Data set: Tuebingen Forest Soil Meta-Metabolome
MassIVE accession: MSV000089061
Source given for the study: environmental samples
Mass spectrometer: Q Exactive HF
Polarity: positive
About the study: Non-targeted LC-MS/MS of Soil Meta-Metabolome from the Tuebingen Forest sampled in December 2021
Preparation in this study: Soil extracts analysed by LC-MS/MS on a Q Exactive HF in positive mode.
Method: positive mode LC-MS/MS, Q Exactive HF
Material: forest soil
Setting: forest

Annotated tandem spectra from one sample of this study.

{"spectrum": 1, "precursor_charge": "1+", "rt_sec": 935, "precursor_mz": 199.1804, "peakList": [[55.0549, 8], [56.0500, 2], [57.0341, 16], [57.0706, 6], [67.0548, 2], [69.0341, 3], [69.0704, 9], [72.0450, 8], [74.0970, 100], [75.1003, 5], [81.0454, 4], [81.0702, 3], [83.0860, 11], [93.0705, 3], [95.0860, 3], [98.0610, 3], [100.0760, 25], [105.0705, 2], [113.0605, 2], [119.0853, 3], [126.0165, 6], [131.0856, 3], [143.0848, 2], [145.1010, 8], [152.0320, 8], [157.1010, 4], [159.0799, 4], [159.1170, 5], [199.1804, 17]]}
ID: C11H23N2O+; most likely C11H22N2O as [M+H]+. No structure assigned. Likely class: Organic carbonic acids and derivatives.
Peaks:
199.1804 = C11H23N2O+ (precursor)
100.0760 = C5H10NO+
83.0860 = C6H11+
74.0970 = C4H12N+
72.0450 = C3H6NO+
69.0704 = C5H9+
57.0706 = C4H9+
57.0341 = C3H5O+
55.0549 = C4H7+
Chance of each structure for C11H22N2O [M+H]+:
3-cyclohexyl-1,1-diethylurea, CCN(CC)C(=O)NC1CCCCC1: 0.30
not listed: 0.70

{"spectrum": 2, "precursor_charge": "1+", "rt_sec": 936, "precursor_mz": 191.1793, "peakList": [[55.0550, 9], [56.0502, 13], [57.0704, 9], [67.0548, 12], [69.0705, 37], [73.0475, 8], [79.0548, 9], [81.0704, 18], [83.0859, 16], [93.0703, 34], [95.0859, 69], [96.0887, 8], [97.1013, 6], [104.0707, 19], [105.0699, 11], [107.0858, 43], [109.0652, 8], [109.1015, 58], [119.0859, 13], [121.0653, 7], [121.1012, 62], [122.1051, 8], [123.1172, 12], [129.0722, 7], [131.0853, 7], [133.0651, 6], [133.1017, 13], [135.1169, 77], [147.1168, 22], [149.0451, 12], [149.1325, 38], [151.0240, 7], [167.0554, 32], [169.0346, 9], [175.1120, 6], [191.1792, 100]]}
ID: Ion formula C14H23+; adduct and structure open.
Peaks:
191.1792 = C14H23+ (precursor)
149.1325 = C11H17+
119.0859 = C9H11+
109.1015 = C8H13+
107.0858 = C8H11+
105.0699 = C8H9+
97.1013 = C7H13+
95.0859 = C7H11+
93.0703 = C7H9+
83.0859 = C6H11+
81.0704 = C6H9+
79.0548 = C6H7+
69.0705 = C5H9+
67.0548 = C5H7+
57.0704 = C4H9+
55.0550 = C4H7+

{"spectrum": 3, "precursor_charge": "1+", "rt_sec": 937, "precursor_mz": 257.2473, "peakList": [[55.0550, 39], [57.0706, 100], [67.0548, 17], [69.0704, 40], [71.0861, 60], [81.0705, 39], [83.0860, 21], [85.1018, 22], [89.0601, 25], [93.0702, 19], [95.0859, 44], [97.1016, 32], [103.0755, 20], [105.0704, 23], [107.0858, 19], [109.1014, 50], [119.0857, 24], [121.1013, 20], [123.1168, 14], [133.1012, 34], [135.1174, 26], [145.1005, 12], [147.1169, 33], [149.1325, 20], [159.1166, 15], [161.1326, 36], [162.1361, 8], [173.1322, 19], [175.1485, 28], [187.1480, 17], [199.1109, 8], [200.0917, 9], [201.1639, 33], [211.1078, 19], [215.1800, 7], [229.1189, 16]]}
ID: C16H33O2+; most likely C16H32O2 as [M+H]+. No structure assigned.
Peaks:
109.1014 = C8H13+
107.0858 = C8H11+
103.0755 = C5H11O2+
97.1016 = C7H13+
95.0859 = C7H11+
93.0702 = C7H9+
85.1018 = C6H13+
83.0860 = C6H11+
81.0705 = C6H9+
71.0861 = C5H11+
69.0704 = C5H9+
67.0548 = C5H7+
57.0706 = C4H9+
55.0550 = C4H7+
Chance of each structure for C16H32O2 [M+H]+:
Palmitic acid, CCCCCCCCCCCCCCCC(=O)O: 0.30
not listed: 0.70

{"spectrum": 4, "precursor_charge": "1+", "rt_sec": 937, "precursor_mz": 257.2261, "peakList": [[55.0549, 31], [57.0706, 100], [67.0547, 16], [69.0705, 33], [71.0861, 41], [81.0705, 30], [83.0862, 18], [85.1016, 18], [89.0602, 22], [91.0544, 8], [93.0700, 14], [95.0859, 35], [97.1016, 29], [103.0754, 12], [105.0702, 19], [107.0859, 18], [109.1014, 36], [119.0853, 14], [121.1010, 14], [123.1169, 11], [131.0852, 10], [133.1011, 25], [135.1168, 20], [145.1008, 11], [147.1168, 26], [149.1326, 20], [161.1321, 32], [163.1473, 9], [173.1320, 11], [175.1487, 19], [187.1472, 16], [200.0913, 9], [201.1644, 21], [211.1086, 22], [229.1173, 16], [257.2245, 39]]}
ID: Ion formula C19H29+; adduct and structure open.
Peaks:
257.2245 = C19H29+ (precursor)
201.1644 = C15H21+
175.1487 = C13H19+
161.1321 = C12H17+
149.1326 = C11H17+
119.0853 = C9H11+
109.1014 = C8H13+
107.0859 = C8H11+
105.0702 = C8H9+
97.1016 = C7H13+
95.0859 = C7H11+
93.0700 = C7H9+
91.0544 = C7H7+
85.1016 = C6H13+
83.0862 = C6H11+
81.0705 = C6H9+
71.0861 = C5H11+
69.0705 = C5H9+
67.0547 = C5H7+
57.0706 = C4H9+
55.0549 = C4H7+

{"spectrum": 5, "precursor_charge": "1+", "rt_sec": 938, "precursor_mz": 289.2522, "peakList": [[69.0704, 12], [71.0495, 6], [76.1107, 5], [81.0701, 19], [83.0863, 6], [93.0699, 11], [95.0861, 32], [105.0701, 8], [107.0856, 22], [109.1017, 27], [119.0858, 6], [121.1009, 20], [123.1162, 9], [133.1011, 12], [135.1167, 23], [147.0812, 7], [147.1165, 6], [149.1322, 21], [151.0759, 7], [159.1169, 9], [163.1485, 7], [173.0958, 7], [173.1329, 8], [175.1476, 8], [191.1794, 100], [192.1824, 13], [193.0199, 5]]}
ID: Ion formula C20H33O+; adduct and structure open.
Peaks:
191.1794 = C14H23+
175.1476 = C13H19+
163.1485 = C12H19+
149.1322 = C11H17+
147.0812 = C10H11O+
119.0858 = C9H11+
109.1017 = C8H13+
107.0856 = C8H11+
105.0701 = C8H9+
95.0861 = C7H11+
93.0699 = C7H9+
83.0863 = C6H11+
81.0701 = C6H9+
71.0495 = C4H7O+
69.0704 = C5H9+

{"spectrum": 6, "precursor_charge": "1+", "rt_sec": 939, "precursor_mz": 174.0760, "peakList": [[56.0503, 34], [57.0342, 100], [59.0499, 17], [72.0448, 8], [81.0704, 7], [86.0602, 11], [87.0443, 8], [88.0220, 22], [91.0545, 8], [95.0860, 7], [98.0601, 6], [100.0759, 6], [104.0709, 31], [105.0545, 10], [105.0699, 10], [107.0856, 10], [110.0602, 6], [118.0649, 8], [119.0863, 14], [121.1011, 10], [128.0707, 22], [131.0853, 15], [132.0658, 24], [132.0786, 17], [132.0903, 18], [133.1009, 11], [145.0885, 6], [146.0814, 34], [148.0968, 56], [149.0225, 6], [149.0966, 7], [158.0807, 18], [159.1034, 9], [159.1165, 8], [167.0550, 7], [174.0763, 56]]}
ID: Ion formula C7H12NO4+; adduct and structure open.
Peaks:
174.0763 = C7H12NO4+ (precursor)
146.0814 = C6H12NO3+
132.0658 = C5H10NO3+
128.0707 = C6H10NO2+
110.0602 = C6H8NO+
105.0545 = C4H9O3+
104.0709 = C4H10NO2+
100.0759 = C5H10NO+
98.0601 = C5H8NO+
87.0443 = C4H7O2+
86.0602 = C4H8NO+
81.0704 = C6H9+
72.0448 = C3H6NO+
59.0499 = C3H7O+
57.0342 = C3H5O+
56.0503 = C3H6N+
Chance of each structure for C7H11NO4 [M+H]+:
2-(2-oxobutanoylamino)propanoic acid, CCC(=O)C(=O)NC(C)C(=O)O: 0.19
not listed: 0.81

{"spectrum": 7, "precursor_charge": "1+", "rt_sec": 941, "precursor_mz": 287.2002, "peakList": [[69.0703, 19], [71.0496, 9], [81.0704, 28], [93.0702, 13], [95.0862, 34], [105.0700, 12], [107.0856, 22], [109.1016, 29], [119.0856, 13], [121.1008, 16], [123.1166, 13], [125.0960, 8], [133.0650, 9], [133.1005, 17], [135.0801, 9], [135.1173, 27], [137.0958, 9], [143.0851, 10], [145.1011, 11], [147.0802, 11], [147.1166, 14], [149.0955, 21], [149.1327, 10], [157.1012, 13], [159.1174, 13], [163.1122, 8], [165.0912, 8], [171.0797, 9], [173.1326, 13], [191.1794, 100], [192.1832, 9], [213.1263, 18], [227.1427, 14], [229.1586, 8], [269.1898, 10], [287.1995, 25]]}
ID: Ion formula C19H27O2+; adduct and structure open.
Peaks:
287.1995 = C19H27O2+ (precursor)
269.1898 = C19H25O+
229.1586 = C16H21O+
227.1427 = C16H19O+
191.1794 = C14H23+
165.0912 = C10H13O2+
163.1122 = C11H15O+
157.1012 = C12H13+
149.1327 = C11H17+
149.0955 = C10H13O+
147.0802 = C10H11O+
143.0851 = C11H11+
137.0958 = C9H13O+
135.0801 = C9H11O+
133.0650 = C9H9O+
125.0960 = C8H13O+
119.0856 = C9H11+
109.1016 = C8H13+
107.0856 = C8H11+
105.0700 = C8H9+
95.0862 = C7H11+
93.0702 = C7H9+
81.0704 = C6H9+
71.0496 = C4H7O+
69.0703 = C5H9+

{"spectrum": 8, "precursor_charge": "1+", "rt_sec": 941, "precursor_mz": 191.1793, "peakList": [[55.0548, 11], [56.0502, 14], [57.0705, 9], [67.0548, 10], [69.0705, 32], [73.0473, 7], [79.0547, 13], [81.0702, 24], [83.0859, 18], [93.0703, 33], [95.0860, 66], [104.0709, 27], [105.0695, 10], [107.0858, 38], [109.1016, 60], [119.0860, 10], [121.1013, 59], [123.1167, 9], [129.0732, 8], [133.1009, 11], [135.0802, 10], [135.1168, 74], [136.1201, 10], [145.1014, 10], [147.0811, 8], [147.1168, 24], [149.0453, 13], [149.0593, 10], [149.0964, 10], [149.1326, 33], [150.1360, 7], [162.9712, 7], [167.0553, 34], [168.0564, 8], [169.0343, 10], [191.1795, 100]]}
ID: Ion formula C14H23+; adduct and structure open.
Peaks:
191.1795 = C14H23+ (precursor)
149.1326 = C11H17+
119.0860 = C9H11+
109.1016 = C8H13+
107.0858 = C8H11+
105.0695 = C8H9+
95.0860 = C7H11+
93.0703 = C7H9+
83.0859 = C6H11+
81.0702 = C6H9+
79.0547 = C6H7+
69.0705 = C5H9+
67.0548 = C5H7+
57.0705 = C4H9+
55.0548 = C4H7+

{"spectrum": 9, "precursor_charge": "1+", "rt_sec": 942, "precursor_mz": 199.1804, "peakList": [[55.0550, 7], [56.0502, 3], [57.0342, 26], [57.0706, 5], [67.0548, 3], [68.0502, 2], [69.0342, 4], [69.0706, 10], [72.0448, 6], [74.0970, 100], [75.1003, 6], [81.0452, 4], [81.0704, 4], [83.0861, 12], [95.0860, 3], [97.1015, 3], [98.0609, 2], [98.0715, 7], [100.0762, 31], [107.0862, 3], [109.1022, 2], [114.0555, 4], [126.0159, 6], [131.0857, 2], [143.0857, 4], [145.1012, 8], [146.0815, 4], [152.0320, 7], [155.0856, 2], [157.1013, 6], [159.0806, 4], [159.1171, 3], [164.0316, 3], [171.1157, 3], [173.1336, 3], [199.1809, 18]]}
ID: C11H23N2O+; most likely C11H22N2O as [M+H]+. No structure assigned. Likely class: Organic carbonic acids and derivatives.
Peaks:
199.1809 = C11H23N2O+ (precursor)
100.0762 = C5H10NO+
83.0861 = C6H11+
81.0452 = C4H5N2+
74.0970 = C4H12N+
72.0448 = C3H6NO+
69.0706 = C5H9+
69.0342 = C4H5O+
57.0706 = C4H9+
57.0342 = C3H5O+
55.0550 = C4H7+
Chance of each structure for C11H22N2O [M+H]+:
3-cyclohexyl-1,1-diethylurea, CCN(CC)C(=O)NC1CCCCC1: 0.29
not listed: 0.71

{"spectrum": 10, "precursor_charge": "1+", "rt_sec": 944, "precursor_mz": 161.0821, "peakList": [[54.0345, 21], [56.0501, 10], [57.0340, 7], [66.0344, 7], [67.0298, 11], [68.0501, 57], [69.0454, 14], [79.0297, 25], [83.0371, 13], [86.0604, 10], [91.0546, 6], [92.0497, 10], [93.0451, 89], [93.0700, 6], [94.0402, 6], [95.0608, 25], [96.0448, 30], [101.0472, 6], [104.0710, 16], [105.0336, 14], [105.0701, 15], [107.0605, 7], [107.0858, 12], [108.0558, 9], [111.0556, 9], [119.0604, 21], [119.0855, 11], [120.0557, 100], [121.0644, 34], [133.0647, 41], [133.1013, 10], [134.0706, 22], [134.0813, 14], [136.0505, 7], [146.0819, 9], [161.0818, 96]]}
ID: Ion formula C8H9N4+; adduct and structure open.
Peaks:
161.0818 = C8H9N4+ (precursor)
134.0706 = C7H8N3+
121.0644 = C6H7N3+•
120.0557 = C6H6N3+
119.0604 = C7H7N2+
108.0558 = C5H6N3+
107.0605 = C6H7N2+
95.0608 = C5H7N2+
94.0402 = C4H4N3+
93.0451 = C5H5N2+
92.0497 = C6H6N+
79.0297 = C4H3N2+
69.0454 = C3H5N2+
68.0501 = C4H6N+
67.0298 = C3H3N2+
66.0344 = C4H4N+
56.0501 = C3H6N+
54.0345 = C3H4N+

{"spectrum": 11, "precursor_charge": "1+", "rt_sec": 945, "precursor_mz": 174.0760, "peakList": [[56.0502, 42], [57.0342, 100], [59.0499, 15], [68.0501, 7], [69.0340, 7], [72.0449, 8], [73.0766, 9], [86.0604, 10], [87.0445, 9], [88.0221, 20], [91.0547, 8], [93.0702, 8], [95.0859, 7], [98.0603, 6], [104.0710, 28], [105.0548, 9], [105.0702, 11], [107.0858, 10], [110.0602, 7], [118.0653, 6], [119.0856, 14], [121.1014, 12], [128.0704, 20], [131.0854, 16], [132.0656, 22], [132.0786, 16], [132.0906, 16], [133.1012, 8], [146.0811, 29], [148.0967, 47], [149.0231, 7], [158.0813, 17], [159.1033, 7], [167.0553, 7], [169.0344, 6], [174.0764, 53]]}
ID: Ion formula C7H12NO4+; adduct and structure open.
Peaks:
174.0764 = C7H12NO4+ (precursor)
146.0811 = C6H12NO3+
132.0656 = C5H10NO3+
128.0704 = C6H10NO2+
110.0602 = C6H8NO+
105.0548 = C4H9O3+
104.0710 = C4H10NO2+
98.0603 = C5H8NO+
87.0445 = C4H7O2+
86.0604 = C4H8NO+
72.0449 = C3H6NO+
69.0340 = C4H5O+
68.0501 = C4H6N+
59.0499 = C3H7O+
57.0342 = C3H5O+
56.0502 = C3H6N+
Chance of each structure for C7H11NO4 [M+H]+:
2-(2-oxobutanoylamino)propanoic acid, CCC(=O)C(=O)NC(C)C(=O)O: 0.19
not listed: 0.81

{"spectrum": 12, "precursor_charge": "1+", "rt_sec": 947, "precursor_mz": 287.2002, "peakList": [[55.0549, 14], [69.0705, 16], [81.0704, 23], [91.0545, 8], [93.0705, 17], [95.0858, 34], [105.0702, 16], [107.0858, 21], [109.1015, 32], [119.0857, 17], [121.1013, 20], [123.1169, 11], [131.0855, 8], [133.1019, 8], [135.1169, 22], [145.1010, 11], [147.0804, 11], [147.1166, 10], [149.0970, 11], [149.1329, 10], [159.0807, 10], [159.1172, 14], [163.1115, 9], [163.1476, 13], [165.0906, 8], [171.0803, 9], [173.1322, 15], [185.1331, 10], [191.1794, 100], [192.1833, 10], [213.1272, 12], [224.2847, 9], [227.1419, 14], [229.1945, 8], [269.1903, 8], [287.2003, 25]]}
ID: Ion formula C19H27O2+; adduct and structure open.
Peaks:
287.2003 = C19H27O2+ (precursor)
269.1903 = C19H25O+
229.1945 = C17H25+
213.1272 = C15H17O+
191.1794 = C14H23+
185.1331 = C14H17+
171.0803 = C12H11O+
165.0906 = C10H13O2+
163.1476 = C12H19+
163.1115 = C11H15O+
159.0807 = C11H11O+
149.1329 = C11H17+
149.0970 = C10H13O+
147.0804 = C10H11O+
119.0857 = C9H11+
109.1015 = C8H13+
107.0858 = C8H11+
105.0702 = C8H9+
95.0858 = C7H11+
93.0705 = C7H9+
91.0545 = C7H7+
81.0704 = C6H9+
69.0705 = C5H9+
55.0549 = C4H7+

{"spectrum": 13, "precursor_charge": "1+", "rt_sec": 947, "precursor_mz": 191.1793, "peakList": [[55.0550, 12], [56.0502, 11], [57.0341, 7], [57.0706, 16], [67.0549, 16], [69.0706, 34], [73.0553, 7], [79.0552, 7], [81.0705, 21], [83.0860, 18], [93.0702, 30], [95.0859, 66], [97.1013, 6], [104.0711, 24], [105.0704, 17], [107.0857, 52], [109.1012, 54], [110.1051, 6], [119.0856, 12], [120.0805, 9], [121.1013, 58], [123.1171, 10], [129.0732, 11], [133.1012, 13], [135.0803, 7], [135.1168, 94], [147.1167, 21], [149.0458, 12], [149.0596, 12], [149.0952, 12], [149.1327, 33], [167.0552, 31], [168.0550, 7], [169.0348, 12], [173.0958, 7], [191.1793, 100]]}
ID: Ion formula C14H23+; adduct and structure open.
Peaks:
191.1793 = C14H23+ (precursor)
149.1327 = C11H17+
119.0856 = C9H11+
109.1012 = C8H13+
107.0857 = C8H11+
105.0704 = C8H9+
97.1013 = C7H13+
95.0859 = C7H11+
93.0702 = C7H9+
83.0860 = C6H11+
81.0705 = C6H9+
79.0552 = C6H7+
69.0706 = C5H9+
67.0549 = C5H7+
57.0706 = C4H9+
55.0550 = C4H7+

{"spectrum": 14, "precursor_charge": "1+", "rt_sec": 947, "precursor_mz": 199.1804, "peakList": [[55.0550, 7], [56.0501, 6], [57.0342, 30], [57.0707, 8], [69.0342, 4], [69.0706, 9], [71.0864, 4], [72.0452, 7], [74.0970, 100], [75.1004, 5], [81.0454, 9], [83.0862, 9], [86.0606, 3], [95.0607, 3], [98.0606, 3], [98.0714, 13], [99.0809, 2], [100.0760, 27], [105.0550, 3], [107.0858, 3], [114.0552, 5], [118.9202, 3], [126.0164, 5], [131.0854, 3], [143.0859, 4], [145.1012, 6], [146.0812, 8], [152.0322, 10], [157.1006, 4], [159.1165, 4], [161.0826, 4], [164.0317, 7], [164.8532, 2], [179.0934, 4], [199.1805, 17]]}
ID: C11H23N2O+; most likely C11H22N2O as [M+H]+. No structure assigned. Likely class: Organic carbonic acids and derivatives.
Peaks:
199.1805 = C11H23N2O+ (precursor)
100.0760 = C5H10NO+
83.0862 = C6H11+
81.0454 = C4H5N2+
74.0970 = C4H12N+
72.0452 = C3H6NO+
71.0864 = C5H11+
69.0706 = C5H9+
69.0342 = C4H5O+
57.0707 = C4H9+
57.0342 = C3H5O+
56.0501 = C3H6N+
55.0550 = C4H7+
Chance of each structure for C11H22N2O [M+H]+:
3-cyclohexyl-1,1-diethylurea, CCN(CC)C(=O)NC1CCCCC1: 0.29
not listed: 0.71

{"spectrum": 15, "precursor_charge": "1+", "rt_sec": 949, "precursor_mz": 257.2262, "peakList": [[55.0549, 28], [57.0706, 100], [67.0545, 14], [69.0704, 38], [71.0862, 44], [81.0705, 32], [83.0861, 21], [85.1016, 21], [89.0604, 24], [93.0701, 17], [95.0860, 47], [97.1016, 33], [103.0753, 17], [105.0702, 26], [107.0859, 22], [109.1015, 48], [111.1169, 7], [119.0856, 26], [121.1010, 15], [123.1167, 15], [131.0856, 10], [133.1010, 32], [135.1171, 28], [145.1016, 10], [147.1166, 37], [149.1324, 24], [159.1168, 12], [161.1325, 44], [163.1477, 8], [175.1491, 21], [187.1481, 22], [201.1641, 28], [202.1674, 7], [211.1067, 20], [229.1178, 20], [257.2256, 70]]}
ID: Ion formula C19H29+; adduct and structure open.
Peaks:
257.2256 = C19H29+ (precursor)
201.1641 = C15H21+
187.1481 = C14H19+
175.1491 = C13H19+
163.1477 = C12H19+
161.1325 = C12H17+
149.1324 = C11H17+
119.0856 = C9H11+
111.1169 = C8H15+
109.1015 = C8H13+
107.0859 = C8H11+
105.0702 = C8H9+
97.1016 = C7H13+
95.0860 = C7H11+
93.0701 = C7H9+
85.1016 = C6H13+
83.0861 = C6H11+
81.0705 = C6H9+
71.0862 = C5H11+
69.0704 = C5H9+
67.0545 = C5H7+
57.0706 = C4H9+
55.0549 = C4H7+

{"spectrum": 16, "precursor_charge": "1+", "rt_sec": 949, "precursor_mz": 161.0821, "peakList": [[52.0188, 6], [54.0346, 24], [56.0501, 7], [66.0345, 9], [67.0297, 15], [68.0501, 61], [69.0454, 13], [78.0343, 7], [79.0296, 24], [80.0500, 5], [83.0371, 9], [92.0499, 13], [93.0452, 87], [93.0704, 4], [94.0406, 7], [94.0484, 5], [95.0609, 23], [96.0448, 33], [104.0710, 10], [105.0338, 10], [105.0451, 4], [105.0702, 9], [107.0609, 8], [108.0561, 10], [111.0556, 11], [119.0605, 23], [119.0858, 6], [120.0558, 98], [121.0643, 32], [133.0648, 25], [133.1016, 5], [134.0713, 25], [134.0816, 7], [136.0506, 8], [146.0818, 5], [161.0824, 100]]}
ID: Ion formula C8H9N4+; adduct and structure open.
Peaks:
161.0824 = C8H9N4+ (precursor)
134.0713 = C7H8N3+
121.0643 = C6H7N3+•
120.0558 = C6H6N3+
119.0605 = C7H7N2+
108.0561 = C5H6N3+
107.0609 = C6H7N2+
105.0451 = C6H5N2+
95.0609 = C5H7N2+
94.0406 = C4H4N3+
93.0452 = C5H5N2+
92.0499 = C6H6N+
80.0500 = C5H6N+
79.0296 = C4H3N2+
78.0343 = C5H4N+
69.0454 = C3H5N2+
68.0501 = C4H6N+
67.0297 = C3H3N2+
66.0345 = C4H4N+
56.0501 = C3H6N+
54.0346 = C3H4N+
52.0188 = C3H2N+

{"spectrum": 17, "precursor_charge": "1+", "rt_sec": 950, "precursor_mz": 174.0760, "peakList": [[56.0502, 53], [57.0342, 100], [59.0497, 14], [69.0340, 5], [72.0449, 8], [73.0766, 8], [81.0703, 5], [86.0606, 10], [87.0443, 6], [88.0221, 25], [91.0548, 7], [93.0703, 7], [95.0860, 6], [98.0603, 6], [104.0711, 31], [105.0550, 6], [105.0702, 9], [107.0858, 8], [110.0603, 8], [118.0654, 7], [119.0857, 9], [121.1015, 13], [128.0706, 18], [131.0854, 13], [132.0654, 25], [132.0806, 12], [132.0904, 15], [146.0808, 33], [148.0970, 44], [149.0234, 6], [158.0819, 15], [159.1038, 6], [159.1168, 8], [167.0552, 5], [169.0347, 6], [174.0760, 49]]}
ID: Ion formula C7H12NO4+; adduct and structure open.
Peaks:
174.0760 = C7H12NO4+ (precursor)
146.0808 = C6H12NO3+
132.0654 = C5H10NO3+
128.0706 = C6H10NO2+
110.0603 = C6H8NO+
105.0550 = C4H9O3+
104.0711 = C4H10NO2+
98.0603 = C5H8NO+
87.0443 = C4H7O2+
86.0606 = C4H8NO+
81.0703 = C6H9+
72.0449 = C3H6NO+
69.0340 = C4H5O+
59.0497 = C3H7O+
57.0342 = C3H5O+
56.0502 = C3H6N+
Chance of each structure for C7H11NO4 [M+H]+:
2-(2-oxobutanoylamino)propanoic acid, CCC(=O)C(=O)NC(C)C(=O)O: 0.19
not listed: 0.81

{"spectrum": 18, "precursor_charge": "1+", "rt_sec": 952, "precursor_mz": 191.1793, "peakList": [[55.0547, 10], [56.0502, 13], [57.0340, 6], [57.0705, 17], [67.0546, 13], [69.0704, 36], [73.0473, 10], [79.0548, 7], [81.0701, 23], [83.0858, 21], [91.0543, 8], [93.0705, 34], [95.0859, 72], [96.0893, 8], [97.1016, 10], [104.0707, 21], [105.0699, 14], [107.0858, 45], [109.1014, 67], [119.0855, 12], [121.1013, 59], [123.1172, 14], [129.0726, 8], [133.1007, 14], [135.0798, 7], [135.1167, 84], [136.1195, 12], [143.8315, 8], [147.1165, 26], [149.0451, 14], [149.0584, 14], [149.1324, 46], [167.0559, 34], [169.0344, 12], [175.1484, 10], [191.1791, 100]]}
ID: Ion formula C14H23+; adduct and structure open.
Peaks:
191.1791 = C14H23+ (precursor)
175.1484 = C13H19+
149.1324 = C11H17+
119.0855 = C9H11+
109.1014 = C8H13+
107.0858 = C8H11+
105.0699 = C8H9+
97.1016 = C7H13+
95.0859 = C7H11+
93.0705 = C7H9+
91.0543 = C7H7+
83.0858 = C6H11+
81.0701 = C6H9+
79.0548 = C6H7+
69.0704 = C5H9+
67.0546 = C5H7+
57.0705 = C4H9+
55.0547 = C4H7+
